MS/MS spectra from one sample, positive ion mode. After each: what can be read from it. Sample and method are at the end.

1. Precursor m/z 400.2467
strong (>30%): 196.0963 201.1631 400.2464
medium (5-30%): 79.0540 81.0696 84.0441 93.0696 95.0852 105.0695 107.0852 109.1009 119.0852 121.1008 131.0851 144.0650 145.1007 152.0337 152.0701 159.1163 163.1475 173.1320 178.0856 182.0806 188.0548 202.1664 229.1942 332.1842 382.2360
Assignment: [M+H]+ of Altersetin (C24H33NO4); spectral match. CC=CC=CC1C=CC2CC(C)CCC2C1(C)C(O)=C1C(=O)C(C(C)O)N=C1O Could also be CC=CC=CC1C=CC2CC(C)CCC2C1(C)C(=O)c1c(O)[nH]c(C(C)O)c1O. Compound class: Pyrrolines. RT 8.2 min.
Peak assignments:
79.0540: C6H7+
81.0696: C6H9+
84.0441: C4H6NO+
93.0696: C7H9+
95.0852: C7H11+
105.0695: C8H9+
107.0852: C8H11+
109.1009: C8H13+
119.0852: C9H11+
131.0851: C10H11+
145.1007: C11H13+
152.0337: C7H6NO3+
152.0701: C8H10NO2+
159.1163: C12H15+
163.1475: C12H19+
173.1320: C13H17+
178.0856: C10H12NO2+
182.0806: C9H12NO3+
196.0963: C10H14NO3+
201.1631: C15H21+
332.1842: C19H26NO4+ loss of C5H8
382.2360: C24H32NO3+ loss of H2O
400.2464: C24H34NO4+ precursor

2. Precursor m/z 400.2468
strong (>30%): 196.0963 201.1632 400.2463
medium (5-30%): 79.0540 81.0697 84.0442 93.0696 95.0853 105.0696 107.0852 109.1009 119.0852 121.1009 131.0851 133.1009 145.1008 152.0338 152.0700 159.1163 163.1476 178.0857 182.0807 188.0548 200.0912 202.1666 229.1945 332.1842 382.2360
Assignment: [M+H]+ of C24H33NO4. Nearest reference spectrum Altersetin, CC=CC=CC1C=CC2CC(C)CCC2C1(C)C(O)=C1C(=O)C(C(C)O)N=C1O; the fit is partial, so an isomer is as likely. Could also be CC=CC=CC1C=CC2CC(C)CCC2C1(C)C(=O)c1c(O)[nH]c(C(C)O)c1O. (Organoheterocyclic compounds / Pyrrolines). RT 8.4 min.
Peak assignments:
79.0540: C6H7+
81.0697: C6H9+
84.0442: C4H6NO+
93.0696: C7H9+
95.0853: C7H11+
105.0696: C8H9+
107.0852: C8H11+
109.1009: C8H13+
119.0852: C9H11+
131.0851: C10H11+
133.1009: C10H13+
145.1008: C11H13+
152.0338: C7H6NO3+
152.0700: C8H10NO2+
159.1163: C12H15+
163.1476: C12H19+
178.0857: C10H12NO2+
182.0807: C9H12NO3+
196.0963: C10H14NO3+
201.1632: C15H21+
332.1842: C19H26NO4+ loss of C5H8
382.2360: C24H32NO3+ loss of H2O
400.2463: C24H34NO4+ precursor

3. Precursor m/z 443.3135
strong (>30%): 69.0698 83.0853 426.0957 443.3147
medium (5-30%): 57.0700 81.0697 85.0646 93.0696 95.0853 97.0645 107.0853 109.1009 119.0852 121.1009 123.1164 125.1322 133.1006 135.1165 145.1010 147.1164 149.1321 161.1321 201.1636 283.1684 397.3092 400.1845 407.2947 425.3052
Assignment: Composition C28H43O4+; not identified further. Estimated probability 1.00. RT 8.3 min.
Peak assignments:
57.0700: C4H9+
69.0698: C5H9+
81.0697: C6H9+
83.0853: C6H11+
85.0646: C5H9O+
93.0696: C7H9+
95.0853: C7H11+
97.0645: C6H9O+
107.0853: C8H11+
109.1009: C8H13+
119.0852: C9H11+
123.1164: C9H15+
125.1322: C9H17+
133.1006: C10H13+
135.1165: C10H15+
145.1010: C11H13+
147.1164: C11H15+
149.1321: C11H17+
161.1321: C12H17+
201.1636: C15H21+
283.1684: C19H23O2+
397.3092: C27H41O2+ loss of CH2O2
407.2947: C28H39O2+ loss of 2 H2O
425.3052: C28H41O3+ loss of H2O
443.3147: C28H43O4+ precursor

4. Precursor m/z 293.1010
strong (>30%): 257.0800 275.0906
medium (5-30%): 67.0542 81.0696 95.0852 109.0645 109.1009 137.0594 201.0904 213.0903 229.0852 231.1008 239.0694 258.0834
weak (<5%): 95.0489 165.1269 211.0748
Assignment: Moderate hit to Altenuene, COc1cc(O)c2c(c1)C1=CC(O)C(O)CC1(C)OC2=O; C15H16O6 as [M+H]+. The formula is firmer than the structure. Compound class: Benzopyrans. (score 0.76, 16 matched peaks). RT 8.4 min.
Peak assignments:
201.0904: C13H13O2+ loss of C2H4O4
211.0748: C14H11O2+ loss of CH6O4
213.0903: C14H13O2+ loss of CH4O4
229.0852: C14H13O3+ loss of CH2O2 + H2O
231.1008: C14H15O3+ loss of CH2O3
239.0694: C15H11O3+ loss of 3 H2O
257.0800: C15H13O4+ loss of 2 H2O
275.0906: C15H15O5+ loss of H2O

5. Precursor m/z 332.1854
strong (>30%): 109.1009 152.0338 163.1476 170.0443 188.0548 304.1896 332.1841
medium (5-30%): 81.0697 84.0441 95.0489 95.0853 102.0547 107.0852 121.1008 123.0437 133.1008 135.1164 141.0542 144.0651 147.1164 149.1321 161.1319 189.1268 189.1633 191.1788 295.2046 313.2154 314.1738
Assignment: Composition C19H26NO4+; not identified further. Estimated probability 1.00. RT 8.3 min.
Peak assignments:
81.0697: C6H9+
84.0441: C4H6NO+
95.0489: C6H7O+
95.0853: C7H11+
102.0547: C4H8NO2+
107.0852: C8H11+
109.1009: C8H13+
123.0437: C7H7O2+
133.1008: C10H13+
135.1164: C10H15+
141.0542: C7H9O3+
144.0651: C6H10NO3+
147.1164: C11H15+
149.1321: C11H17+
152.0338: C7H6NO3+
161.1319: C12H17+
163.1476: C12H19+
170.0443: C7H8NO4+
189.1268: C13H17O+
189.1633: C14H21+
191.1788: C14H23+
304.1896: C18H26NO3+ loss of CO
314.1738: C19H24NO3+ loss of H2O
332.1841: C19H26NO4+ precursor

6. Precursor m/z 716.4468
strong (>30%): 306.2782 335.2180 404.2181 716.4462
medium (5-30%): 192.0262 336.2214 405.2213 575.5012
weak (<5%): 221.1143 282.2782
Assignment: Not annotated. RT 8.3 min.

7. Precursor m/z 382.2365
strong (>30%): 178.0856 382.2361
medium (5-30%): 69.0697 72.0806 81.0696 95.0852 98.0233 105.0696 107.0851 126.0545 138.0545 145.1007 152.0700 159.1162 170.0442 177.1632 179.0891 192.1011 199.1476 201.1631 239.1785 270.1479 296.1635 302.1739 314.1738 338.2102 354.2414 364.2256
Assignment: Composition C24H32NO3+; not identified further. Estimated probability 0.99. RT 8.3 min.
Structure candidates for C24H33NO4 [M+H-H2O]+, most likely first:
0.11 CC=CC=CC1C=CC2CC(C)CCC2C1(C)C(=O)c1c(O)[nH]c(C(C)O)c1O
0.89 other
Peak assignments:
69.0697: C5H9+
72.0806: C4H10N+
81.0696: C6H9+
95.0852: C7H11+
98.0233: C4H4NO2+
105.0696: C8H9+
107.0851: C8H11+
126.0545: C6H8NO2+
138.0545: C7H8NO2+
145.1007: C11H13+
152.0700: C8H10NO2+
159.1162: C12H15+
177.1632: C13H21+
178.0856: C10H12NO2+
192.1011: C11H14NO2+
199.1476: C15H19+
201.1631: C15H21+
239.1785: C18H23+
270.1479: C17H20NO2+
296.1635: C19H22NO2+ loss of C5H10O
302.1739: C18H24NO3+ loss of C6H8
314.1738: C19H24NO3+ loss of C5H8
338.2102: C22H28NO2+ loss of C2H4O
354.2414: C23H32NO2+ loss of CO
364.2256: C24H30NO2+ loss of H2O
382.2361: C24H32NO3+ precursor

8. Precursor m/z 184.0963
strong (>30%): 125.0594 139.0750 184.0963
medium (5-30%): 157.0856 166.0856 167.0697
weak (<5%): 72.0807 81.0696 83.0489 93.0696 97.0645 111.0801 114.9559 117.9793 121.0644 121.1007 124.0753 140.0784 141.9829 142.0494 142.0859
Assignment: Likely formula C9H13NO3 ([M+H]+, ion C9H14NO3+). Estimated probability 0.91. RT 8.3 min.
Structure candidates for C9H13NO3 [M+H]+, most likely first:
0.15 3-Aipta, CC(=O)C1=C(O)C(C(C)C)NC1=O
0.85 other
Peak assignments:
72.0807: C4H10N+
81.0696: C6H9+
83.0489: C5H7O+
93.0696: C7H9+ loss of C2H5NO3
97.0645: C6H9O+ loss of C3H5NO2
111.0801: C7H11O+ loss of C2H3NO2
121.0644: C8H9O+ loss of CH5NO2
124.0753: C7H10NO+ loss of C2H4O2
125.0594: C7H9O2+ loss of C2H5NO
139.0750: C8H11O2+ loss of CH3NO
142.0494: C6H8NO3+ loss of C3H6
142.0859: C7H12NO2+ loss of C2H2O
157.0856: C8H13O3+ loss of HCN
166.0856: C9H12NO2+ loss of H2O
167.0697: C9H11O3+ loss of NH3
184.0963: C9H14NO3+ precursor

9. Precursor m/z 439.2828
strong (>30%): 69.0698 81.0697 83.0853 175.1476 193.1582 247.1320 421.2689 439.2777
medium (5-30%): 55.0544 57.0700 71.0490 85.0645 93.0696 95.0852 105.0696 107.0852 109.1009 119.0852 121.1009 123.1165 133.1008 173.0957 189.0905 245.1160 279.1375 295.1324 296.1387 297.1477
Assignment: Unassigned. RT 8.3 min.

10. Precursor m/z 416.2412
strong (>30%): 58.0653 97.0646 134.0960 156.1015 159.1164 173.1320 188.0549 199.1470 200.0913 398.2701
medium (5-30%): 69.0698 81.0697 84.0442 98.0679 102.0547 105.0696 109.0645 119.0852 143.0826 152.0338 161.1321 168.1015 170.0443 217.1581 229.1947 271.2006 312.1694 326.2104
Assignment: Likely formula C24H33NO5 ([M+H]+, ion C24H34NO5+). Estimated probability 0.91. RT 8.4 min.
Peak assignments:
58.0653: C3H8N+
69.0698: C5H9+
81.0697: C6H9+
84.0442: C4H6NO+
97.0646: C6H9O+
102.0547: C4H8NO2+
105.0696: C8H9+
109.0645: C7H9O+
119.0852: C9H11+
134.0960: C9H12N+
152.0338: C7H6NO3+
156.1015: C8H14NO2+
159.1164: C12H15+
161.1321: C12H17+
168.1015: C9H14NO2+
170.0443: C7H8NO4+
173.1320: C13H17+
188.0549: C7H10NO5+
199.1470: C15H19+
200.0913: C9H14NO4+
217.1581: C15H21O+
229.1947: C17H25+
326.2104: C21H28NO2+ loss of C3H6O3

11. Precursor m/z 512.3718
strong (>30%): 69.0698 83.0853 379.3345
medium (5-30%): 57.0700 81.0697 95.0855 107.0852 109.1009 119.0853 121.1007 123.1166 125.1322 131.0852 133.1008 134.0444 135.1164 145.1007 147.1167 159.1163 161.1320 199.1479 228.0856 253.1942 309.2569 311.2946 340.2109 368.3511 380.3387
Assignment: Ion formula probably C32H50NO4+. Estimated probability 0.60. RT 8.3 min.
Peak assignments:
57.0700: C4H9+
69.0698: C5H9+
81.0697: C6H9+
83.0853: C6H11+
95.0855: C7H11+
107.0852: C8H11+
109.1009: C8H13+
119.0853: C9H11+
123.1166: C9H15+
125.1322: C9H17+
131.0852: C10H11+
133.1008: C10H13+
134.0444: C4H8NO4+
135.1164: C10H15+
145.1007: C11H13+
147.1167: C11H15+
159.1163: C12H15+
161.1320: C12H17+
199.1479: C15H19+
253.1942: C19H25+
309.2569: C23H33+
311.2946: C20H39O2+
379.3345: C28H43+

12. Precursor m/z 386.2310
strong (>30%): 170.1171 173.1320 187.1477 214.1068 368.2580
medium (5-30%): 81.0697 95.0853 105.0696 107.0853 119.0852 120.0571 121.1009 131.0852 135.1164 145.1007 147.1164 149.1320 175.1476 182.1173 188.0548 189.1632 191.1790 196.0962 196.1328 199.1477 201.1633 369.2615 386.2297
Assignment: Likely formula C23H31NO4 ([M+H]+, ion C23H32NO4+). Estimated probability 0.94. RT 8.2 min.
Peak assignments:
81.0697: C6H9+
95.0853: C7H11+
105.0696: C8H9+
107.0853: C8H11+
119.0852: C9H11+
131.0852: C10H11+
135.1164: C10H15+
145.1007: C11H13+
147.1164: C11H15+
149.1320: C11H17+
170.1171: C9H16NO2+
173.1320: C13H17+
175.1476: C13H19+
182.1173: C10H16NO2+
187.1477: C14H19+
189.1632: C14H21+
191.1790: C14H23+
196.0962: C10H14NO3+
196.1328: C11H18NO2+
199.1477: C15H19+
201.1633: C15H21+
214.1068: C10H16NO4+
386.2297: C23H32NO4+ precursor

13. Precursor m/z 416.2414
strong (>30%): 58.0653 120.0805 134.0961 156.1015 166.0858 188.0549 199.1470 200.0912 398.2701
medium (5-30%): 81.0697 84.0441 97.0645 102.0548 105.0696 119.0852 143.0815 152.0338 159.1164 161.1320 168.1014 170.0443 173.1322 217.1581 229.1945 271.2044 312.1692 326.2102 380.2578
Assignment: Likely formula C24H33NO5 ([M+H]+, ion C24H34NO5+). Estimated probability 0.91. RT 8.2 min.
Peak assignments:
58.0653: C3H8N+
81.0697: C6H9+
84.0441: C4H6NO+
97.0645: C6H9O+
102.0548: C4H8NO2+
105.0696: C8H9+
119.0852: C9H11+
120.0805: C8H10N+
134.0961: C9H12N+
152.0338: C7H6NO3+
156.1015: C8H14NO2+
159.1164: C12H15+
161.1320: C12H17+
166.0858: C9H12NO2+
168.1014: C9H14NO2+
170.0443: C7H8NO4+
173.1322: C13H17+
188.0549: C7H10NO5+
199.1470: C15H19+
200.0912: C9H14NO4+
217.1581: C15H21O+
229.1945: C17H25+
271.2044: C19H27O+
326.2102: C21H28NO2+ loss of C3H6O3

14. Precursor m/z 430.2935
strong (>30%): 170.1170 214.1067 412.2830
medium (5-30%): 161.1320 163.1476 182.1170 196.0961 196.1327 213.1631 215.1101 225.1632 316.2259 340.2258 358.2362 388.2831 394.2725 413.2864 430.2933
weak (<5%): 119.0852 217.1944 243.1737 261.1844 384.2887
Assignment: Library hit: CCC(C)c1c(O)c(C(=O)C2C3C(C)CC(C)CC3C=CC2C2(C)OC2C)c(O)n1C; C26H39NO4; [M+H]+. RT 8.4 min.
Peak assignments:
119.0852: C9H11+
161.1320: C12H17+
163.1476: C12H19+
170.1170: C9H16NO2+
182.1170: C10H16NO2+
196.0961: C10H14NO3+
196.1327: C11H18NO2+
213.1631: C16H21+
214.1067: C10H16NO4+
217.1944: C16H25+
225.1632: C17H21+
243.1737: C17H23O+
261.1844: C17H25O2+
316.2259: C20H30NO2+
340.2258: C22H30NO2+ loss of C4H10O2
358.2362: C22H32NO3+ loss of C4H8O
384.2887: C25H38NO2+ loss of CH2O2
388.2831: C24H38NO3+ loss of C2H2O
394.2725: C26H36NO2+ loss of 2 H2O
412.2830: C26H38NO3+ loss of H2O
430.2933: C26H40NO4+ precursor

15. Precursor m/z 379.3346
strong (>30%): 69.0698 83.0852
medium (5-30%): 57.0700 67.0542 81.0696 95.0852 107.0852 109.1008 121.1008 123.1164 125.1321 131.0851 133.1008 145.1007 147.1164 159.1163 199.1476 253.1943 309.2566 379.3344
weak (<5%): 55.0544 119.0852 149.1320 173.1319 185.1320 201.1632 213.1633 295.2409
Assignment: Composition C28H43+; not identified further. Likely class: Steroids and steroid derivatives. Estimated probability 1.00. RT 8.2 min.
Structure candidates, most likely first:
0.26 Ergosterol, CC(C)C(C)C=CC(C)C1CCC2C3=CC=C4CC(O)CCC4(C)C3CCC21C as [M+H-H2O]+
0.08 CC(C)C(C)C=CC(C)C1CCC2C3C(O)C=C4CC(O)CCC4(C)C3CCC12C as [M+H-2H2O]+
0.04 CC1=C(C=CC2=CCCC3(C)C2CCC3C(C)C=CC(C)C(C)C)CC(O)CC1 as [M+H-H2O]+
0.03 ergosta-7,22-diene-3beta,6beta-diol, CC(C)C(C)C=CC(C)C1CCC2C3=CC(O)C4CC(O)CCC4(C)C3CCC21C as [M+H-2H2O]+
0.59 other
Peak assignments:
55.0544: C4H7+
57.0700: C4H9+
67.0542: C5H7+
69.0698: C5H9+
81.0696: C6H9+
83.0852: C6H11+
95.0852: C7H11+
107.0852: C8H11+
109.1008: C8H13+
119.0852: C9H11+
123.1164: C9H15+
125.1321: C9H17+
131.0851: C10H11+
133.1008: C10H13+
145.1007: C11H13+
147.1164: C11H15+
149.1320: C11H17+
159.1163: C12H15+
173.1319: C13H17+
185.1320: C14H17+
199.1476: C15H19+
201.1632: C15H21+
213.1633: C16H21+
253.1943: C19H25+
295.2409: C22H31+ loss of C6H12
309.2566: C23H33+ loss of C5H10
379.3344: C28H43+ precursor

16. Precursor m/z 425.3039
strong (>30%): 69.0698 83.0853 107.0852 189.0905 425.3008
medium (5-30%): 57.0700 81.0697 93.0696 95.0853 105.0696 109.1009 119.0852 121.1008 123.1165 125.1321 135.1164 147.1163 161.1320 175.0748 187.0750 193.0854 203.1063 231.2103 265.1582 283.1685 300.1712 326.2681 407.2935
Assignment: Composition C28H41O3+; not identified further. Estimated probability 1.00. RT 8.2 min.
Peak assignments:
57.0700: C4H9+
69.0698: C5H9+
81.0697: C6H9+
83.0853: C6H11+
93.0696: C7H9+
95.0853: C7H11+
105.0696: C8H9+
107.0852: C8H11+
109.1009: C8H13+
119.0852: C9H11+
123.1165: C9H15+
125.1321: C9H17+
135.1164: C10H15+
147.1163: C11H15+
161.1320: C12H17+
175.0748: C11H11O2+
187.0750: C12H11O2+
189.0905: C12H13O2+
193.0854: C11H13O3+
203.1063: C13H15O2+
231.2103: C17H27+
265.1582: C19H21O+
283.1685: C19H23O2+
300.1712: C19H24O3+•
407.2935: C28H39O2+ loss of H2O
425.3008: C28H41O3+ precursor

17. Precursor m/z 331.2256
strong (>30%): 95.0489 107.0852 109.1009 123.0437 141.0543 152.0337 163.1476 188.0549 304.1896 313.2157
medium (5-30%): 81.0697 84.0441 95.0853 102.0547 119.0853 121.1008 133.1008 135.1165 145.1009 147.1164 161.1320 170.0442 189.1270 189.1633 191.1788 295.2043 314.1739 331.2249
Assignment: Composition C21H31O3+; not identified further. Estimated probability 0.97. RT 8.3 min.
Peak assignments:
81.0697: C6H9+
95.0489: C6H7O+
95.0853: C7H11+
107.0852: C8H11+
109.1009: C8H13+
119.0853: C9H11+
123.0437: C7H7O2+
133.1008: C10H13+
135.1165: C10H15+
141.0543: C7H9O3+
145.1009: C11H13+
147.1164: C11H15+
161.1320: C12H17+
163.1476: C12H19+
189.1270: C13H17O+
189.1633: C14H21+
191.1788: C14H23+
295.2043: C21H27O+ loss of 2 H2O
313.2157: C21H29O2+ loss of H2O
331.2249: C21H31O3+ precursor

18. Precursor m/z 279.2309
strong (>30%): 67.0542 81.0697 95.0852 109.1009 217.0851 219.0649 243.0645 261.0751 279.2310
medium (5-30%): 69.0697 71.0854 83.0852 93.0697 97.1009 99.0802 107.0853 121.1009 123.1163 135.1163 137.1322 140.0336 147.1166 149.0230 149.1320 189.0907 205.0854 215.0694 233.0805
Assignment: Composition C18H31O2+; not identified further. Estimated probability 1.00. RT 8.3 min.
Peak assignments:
67.0542: C5H7+
69.0697: C5H9+
71.0854: C5H11+
81.0697: C6H9+
83.0852: C6H11+
93.0697: C7H9+
95.0852: C7H11+
97.1009: C7H13+
99.0802: C6H11O+
107.0853: C8H11+
109.1009: C8H13+
123.1163: C9H15+
135.1163: C10H15+
137.1322: C10H17+
147.1166: C11H15+
149.1320: C11H17+
279.2310: C18H31O2+ precursor

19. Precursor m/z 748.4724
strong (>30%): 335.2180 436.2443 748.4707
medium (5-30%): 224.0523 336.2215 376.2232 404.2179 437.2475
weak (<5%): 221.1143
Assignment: No confident match or formula. RT 8.2 min.

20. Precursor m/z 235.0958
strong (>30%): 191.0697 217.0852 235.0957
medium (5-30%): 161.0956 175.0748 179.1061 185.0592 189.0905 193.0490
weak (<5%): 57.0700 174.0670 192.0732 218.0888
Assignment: Likely formula C13H14O4 ([M+H]+, ion C13H15O4+). Estimated probability 0.83. RT 8.3 min.
Peak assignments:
57.0700: C4H9+
161.0956: C11H13O+ loss of C2H2O3
175.0748: C11H11O2+ loss of C2H4O2
179.1061: C11H15O2+ loss of C2O2
185.0592: C12H9O2+ loss of CH6O2
189.0905: C12H13O2+ loss of CH2O2
191.0697: C11H11O3+ loss of C2H4O
193.0490: C10H9O4+ loss of C3H6
217.0852: C13H13O3+ loss of H2O
235.0957: C13H15O4+ precursor

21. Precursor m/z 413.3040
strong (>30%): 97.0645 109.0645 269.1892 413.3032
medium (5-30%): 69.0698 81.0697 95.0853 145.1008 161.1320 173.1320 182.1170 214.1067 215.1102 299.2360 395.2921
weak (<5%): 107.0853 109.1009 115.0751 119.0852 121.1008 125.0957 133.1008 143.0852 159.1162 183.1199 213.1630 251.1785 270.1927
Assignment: Ion formula probably C27H41O3+. Estimated probability 0.57. RT 8.2 min.
Peak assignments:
69.0698: C5H9+
81.0697: C6H9+
95.0853: C7H11+
97.0645: C6H9O+
107.0853: C8H11+
109.0645: C7H9O+
109.1009: C8H13+
115.0751: C6H11O2+
119.0852: C9H11+
125.0957: C8H13O+
133.1008: C10H13+
143.0852: C11H11+
145.1008: C11H13+
159.1162: C12H15+
161.1320: C12H17+
173.1320: C13H17+
213.1630: C16H21+
251.1785: C19H23+
269.1892: C19H25O+
299.2360: C21H31O+
395.2921: C27H39O2+ loss of H2O
413.3032: C27H41O3+ precursor

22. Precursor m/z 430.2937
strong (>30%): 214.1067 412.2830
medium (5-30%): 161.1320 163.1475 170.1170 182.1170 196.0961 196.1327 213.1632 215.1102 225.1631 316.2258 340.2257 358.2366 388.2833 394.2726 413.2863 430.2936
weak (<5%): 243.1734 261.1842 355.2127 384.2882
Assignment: [M+H]+ of C26H39NO4; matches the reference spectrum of CCC(C)c1c(O)c(C(=O)C2C3C(C)CC(C)CC3C=CC2C2(C)OC2C)c(O)n1C. RT 8.2 min.
Peak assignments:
161.1320: C12H17+
163.1475: C12H19+
170.1170: C9H16NO2+
182.1170: C10H16NO2+
196.0961: C10H14NO3+
196.1327: C11H18NO2+
213.1632: C16H21+
214.1067: C10H16NO4+
225.1631: C17H21+
243.1734: C17H23O+
261.1842: C17H25O2+
316.2258: C20H30NO2+
340.2257: C22H30NO2+ loss of C4H10O2
358.2366: C22H32NO3+ loss of C4H8O
384.2882: C25H38NO2+ loss of CH2O2
388.2833: C24H38NO3+ loss of C2H2O
394.2726: C26H36NO2+ loss of 2 H2O
412.2830: C26H38NO3+ loss of H2O
430.2936: C26H40NO4+ precursor

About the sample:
Source: Alternaria
Instrument: Q Exactive
Method: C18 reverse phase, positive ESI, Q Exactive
Material: fungal culture extract
Time: 3 weeks
Extract: ethyl acetate
Project: Chemical and Genetic Fungal Diversity
